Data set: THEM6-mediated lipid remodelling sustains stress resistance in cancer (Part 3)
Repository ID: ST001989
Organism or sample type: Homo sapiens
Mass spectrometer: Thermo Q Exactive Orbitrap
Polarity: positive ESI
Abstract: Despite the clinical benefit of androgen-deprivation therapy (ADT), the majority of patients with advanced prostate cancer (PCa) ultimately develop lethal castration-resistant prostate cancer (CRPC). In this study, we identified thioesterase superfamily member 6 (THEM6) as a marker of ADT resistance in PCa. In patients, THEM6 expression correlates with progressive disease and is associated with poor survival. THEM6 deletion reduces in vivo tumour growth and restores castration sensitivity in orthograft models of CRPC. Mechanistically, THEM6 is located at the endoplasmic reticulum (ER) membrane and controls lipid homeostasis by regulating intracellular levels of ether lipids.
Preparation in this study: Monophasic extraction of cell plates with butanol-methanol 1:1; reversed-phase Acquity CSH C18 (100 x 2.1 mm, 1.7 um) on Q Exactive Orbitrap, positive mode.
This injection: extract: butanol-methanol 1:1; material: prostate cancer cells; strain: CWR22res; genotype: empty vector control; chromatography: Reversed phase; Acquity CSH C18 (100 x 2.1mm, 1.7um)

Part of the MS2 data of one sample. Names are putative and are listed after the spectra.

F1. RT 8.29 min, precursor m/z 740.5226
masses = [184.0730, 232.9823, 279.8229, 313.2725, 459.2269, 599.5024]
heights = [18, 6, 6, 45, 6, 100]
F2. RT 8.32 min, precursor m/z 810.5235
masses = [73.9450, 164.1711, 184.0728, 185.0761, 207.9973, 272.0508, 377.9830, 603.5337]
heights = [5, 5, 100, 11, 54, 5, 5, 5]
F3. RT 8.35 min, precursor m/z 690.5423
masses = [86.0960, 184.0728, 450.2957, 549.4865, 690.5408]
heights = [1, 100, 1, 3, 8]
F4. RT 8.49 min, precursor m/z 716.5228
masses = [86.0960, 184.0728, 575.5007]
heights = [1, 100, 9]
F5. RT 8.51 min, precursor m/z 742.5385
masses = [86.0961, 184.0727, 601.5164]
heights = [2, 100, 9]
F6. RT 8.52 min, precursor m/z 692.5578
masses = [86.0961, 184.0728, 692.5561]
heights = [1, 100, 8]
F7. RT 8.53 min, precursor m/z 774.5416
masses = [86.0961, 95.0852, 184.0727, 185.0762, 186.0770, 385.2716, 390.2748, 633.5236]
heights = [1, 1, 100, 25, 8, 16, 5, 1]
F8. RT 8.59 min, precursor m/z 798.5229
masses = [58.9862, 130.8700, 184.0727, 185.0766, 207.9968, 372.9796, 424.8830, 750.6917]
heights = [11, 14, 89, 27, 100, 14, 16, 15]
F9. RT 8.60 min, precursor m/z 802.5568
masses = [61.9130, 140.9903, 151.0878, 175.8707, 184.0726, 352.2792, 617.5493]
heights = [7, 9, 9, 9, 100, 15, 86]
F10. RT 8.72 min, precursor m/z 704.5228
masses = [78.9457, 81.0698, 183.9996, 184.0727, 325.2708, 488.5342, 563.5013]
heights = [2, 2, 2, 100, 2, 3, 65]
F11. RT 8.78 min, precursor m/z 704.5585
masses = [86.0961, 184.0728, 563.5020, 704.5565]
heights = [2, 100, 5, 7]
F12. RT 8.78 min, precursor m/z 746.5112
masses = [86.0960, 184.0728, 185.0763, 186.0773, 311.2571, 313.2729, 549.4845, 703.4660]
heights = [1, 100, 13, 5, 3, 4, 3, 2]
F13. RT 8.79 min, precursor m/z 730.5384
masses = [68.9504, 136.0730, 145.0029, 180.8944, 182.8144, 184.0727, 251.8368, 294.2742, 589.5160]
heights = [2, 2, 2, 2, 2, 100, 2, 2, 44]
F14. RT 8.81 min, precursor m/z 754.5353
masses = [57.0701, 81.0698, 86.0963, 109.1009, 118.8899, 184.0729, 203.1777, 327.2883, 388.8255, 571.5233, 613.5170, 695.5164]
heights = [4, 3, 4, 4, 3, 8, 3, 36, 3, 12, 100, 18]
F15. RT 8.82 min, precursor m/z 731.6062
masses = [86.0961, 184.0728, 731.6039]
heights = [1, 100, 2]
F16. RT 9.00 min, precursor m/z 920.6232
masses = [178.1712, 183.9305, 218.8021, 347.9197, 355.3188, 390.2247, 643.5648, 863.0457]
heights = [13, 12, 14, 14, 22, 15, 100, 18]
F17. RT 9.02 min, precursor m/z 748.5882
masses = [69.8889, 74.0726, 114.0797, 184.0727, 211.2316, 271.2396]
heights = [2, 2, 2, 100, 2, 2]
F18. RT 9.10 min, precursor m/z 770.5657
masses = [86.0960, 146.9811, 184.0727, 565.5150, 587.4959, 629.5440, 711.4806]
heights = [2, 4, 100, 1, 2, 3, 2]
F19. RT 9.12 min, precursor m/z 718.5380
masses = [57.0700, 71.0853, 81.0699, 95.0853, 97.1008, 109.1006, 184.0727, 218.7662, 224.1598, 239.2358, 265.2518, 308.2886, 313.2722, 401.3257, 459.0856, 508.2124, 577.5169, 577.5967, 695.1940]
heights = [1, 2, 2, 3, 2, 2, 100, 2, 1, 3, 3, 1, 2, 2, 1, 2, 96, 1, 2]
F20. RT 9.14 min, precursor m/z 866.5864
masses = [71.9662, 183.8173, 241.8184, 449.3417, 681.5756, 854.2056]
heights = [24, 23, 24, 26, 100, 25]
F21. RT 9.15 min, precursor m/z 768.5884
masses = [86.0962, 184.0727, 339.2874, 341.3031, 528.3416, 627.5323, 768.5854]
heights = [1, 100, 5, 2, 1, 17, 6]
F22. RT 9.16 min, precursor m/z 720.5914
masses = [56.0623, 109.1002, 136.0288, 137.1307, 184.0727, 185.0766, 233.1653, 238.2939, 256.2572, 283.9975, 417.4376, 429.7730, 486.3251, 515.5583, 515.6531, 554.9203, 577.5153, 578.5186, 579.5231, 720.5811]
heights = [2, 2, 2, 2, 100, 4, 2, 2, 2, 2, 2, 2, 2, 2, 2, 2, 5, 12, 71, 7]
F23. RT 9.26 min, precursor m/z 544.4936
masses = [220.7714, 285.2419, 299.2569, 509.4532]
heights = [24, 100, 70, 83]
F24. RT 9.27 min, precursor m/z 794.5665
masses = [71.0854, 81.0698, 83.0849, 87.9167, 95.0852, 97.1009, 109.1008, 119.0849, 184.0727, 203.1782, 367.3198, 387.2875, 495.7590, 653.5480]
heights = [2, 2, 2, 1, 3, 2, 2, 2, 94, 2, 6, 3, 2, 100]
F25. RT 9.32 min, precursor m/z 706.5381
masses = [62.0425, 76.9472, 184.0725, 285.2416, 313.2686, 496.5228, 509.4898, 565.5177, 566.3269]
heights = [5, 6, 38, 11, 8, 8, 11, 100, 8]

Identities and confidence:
F1 (740.5226): Composition C41H75NO8P+; not identified further. Class: Glycerophospholipids.
Peaks:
184.0730 C5H15NO4P+
313.2725 C19H37O3+
599.5024 C39H67O4+
F2 (810.5235): Composition C42H78NNaO10P+; not identified further. Class: Glycerophospholipids. This ion alone may not settle the call.
Peaks:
207.9973 C3H8NNaO6P+
603.5337 C39H71O4+
F3 (690.5423): C38H77NO7P+; most likely C38H76NO7P as [M+H]+. No structure assigned.
Peaks:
184.0728 C5H15NO4P+
690.5408 C38H77NO7P+ precursor
F4 (716.5228): Composition C39H75NO8P+; not identified further.
Peaks:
184.0728 C5H15NO4P+
575.5007 C37H67O4+
F5 (742.5385): Composition C41H77NO8P+; not identified further. Class: Glycerophospholipids.
Peaks:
184.0727 C5H15NO4P+
601.5164 C39H69O4+
F6 (692.5578): Lipid PC O-30:0 (C38H78NO7P, [M+H]+); chains and positions are not fixed.
Peaks:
184.0728 C5H15NO4P+
692.5561 C38H79NO7P+ precursor
F7 (774.5416): Composition C45H77NO7P+; not identified further. Class: Glycerophospholipids.
Peaks:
184.0727 C5H15NO4P+
390.2748 C20H41NO4P+
F8 (798.5229): Lipid PS 35:1 (C41H78NO10P, [M+Na]+); chains and positions are not fixed. This ion alone may not settle the call.
Peaks:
207.9968 C3H8NNaO6P+
F9 (802.5568): Level 3: PS 37:2 | C43H80NO10P | [M+H]+.
Peaks:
617.5493 C40H73O4+
F10 (704.5228): Composition C38H75NO8P+; not identified further. Class: Glycerophospholipids.
Peaks:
184.0727 C5H15NO4P+
563.5013 C36H67O4+
F11 (704.5585): Lipid PC O-31:1 (C39H78NO7P, [M+H]+); chains and positions are not fixed.
Peaks:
184.0728 C5H15NO4P+
563.5020 C36H67O4+
704.5565 C39H79NO7P+ precursor
F12 (746.5112): Composition C41H74NNaO7P+; not identified further. Class: Glycerophospholipids. This ion alone may not settle the call.
F13 (730.5384): Composition C40H77NO8P+; not identified further. Class: Glycerophospholipids.
Peaks:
184.0727 C5H15NO4P+
589.5160 C38H69O4+
F14 (754.5353): Composition C42H77NO8P+; not identified further. Class: Glycerophospholipids.
Peaks:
184.0729 C5H15NO4P+
327.2883 C20H39O3+
613.5170 C40H69O4+
F15 (731.6062): Composition C41H84N2O6P+; not identified further. Class: Sphingolipids.
Peaks:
184.0728 C5H15NO4P+
731.6039 C41H84N2O6P+ precursor
F16 (920.6232): Level 3: PI 39:3 | C48H87O13P | [M+NH4]+.
Peaks:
355.3188 C22H43O3+
643.5648 C42H75O4+
F17 (748.5882): Level 3: PC 33:0 | C41H82NO8P | [M+H]+.
Peaks:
184.0727 C5H15NO4P+
F18 (770.5657): C43H81NO8P+; most likely C43H80NO8P as [M+H]+. No structure assigned. Class: Glycerophospholipids.
Peaks:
184.0727 C5H15NO4P+
F19 (718.5380): Composition C39H77NO8P+; not identified further. Class: Glycerophospholipids.
Peaks:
184.0727 C5H15NO4P+
577.5169 C37H69O4+
F20 (866.5864): Lipid: PS 42:5 (C48H84NO10P, [M+H]+).
Peaks:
449.3417 C31H45O2+
F21 (768.5884): [M+H]+ of PC O-36:4, C44H82NO7P (rule-based lipid annotation).
Peaks:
184.0727 C5H15NO4P+
339.2874 C21H39O3+
627.5323 C41H71O4+
768.5854 C44H83NO7P+ precursor
F22 (720.5914): Lipid: PC O-32:0 (C40H82NO7P, [M+H]+).
Peaks:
184.0727 C5H15NO4P+
577.5153 C37H69O4+
720.5811 C40H83NO7P+ precursor
F23 (544.4936): Tentative composition C32H66NO5+.
Peaks:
285.2419 C17H33O3+
299.2569 C18H35O3+
509.4532 C32H61O4+ (H2O + NH3 lost)
F24 (794.5665): Composition C45H81NO8P+; not identified further. Class: Glycerophospholipids.
Peaks:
184.0727 C5H15NO4P+
367.3198 C23H43O3+
653.5480 C43H73O4+
F25 (706.5381): Composition C38H77NO8P+; not identified further.
Peaks:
184.0725 C5H15NO4P+
285.2416 C17H33O3+
509.4898 C33H65O3+
565.5177 C36H69O4+
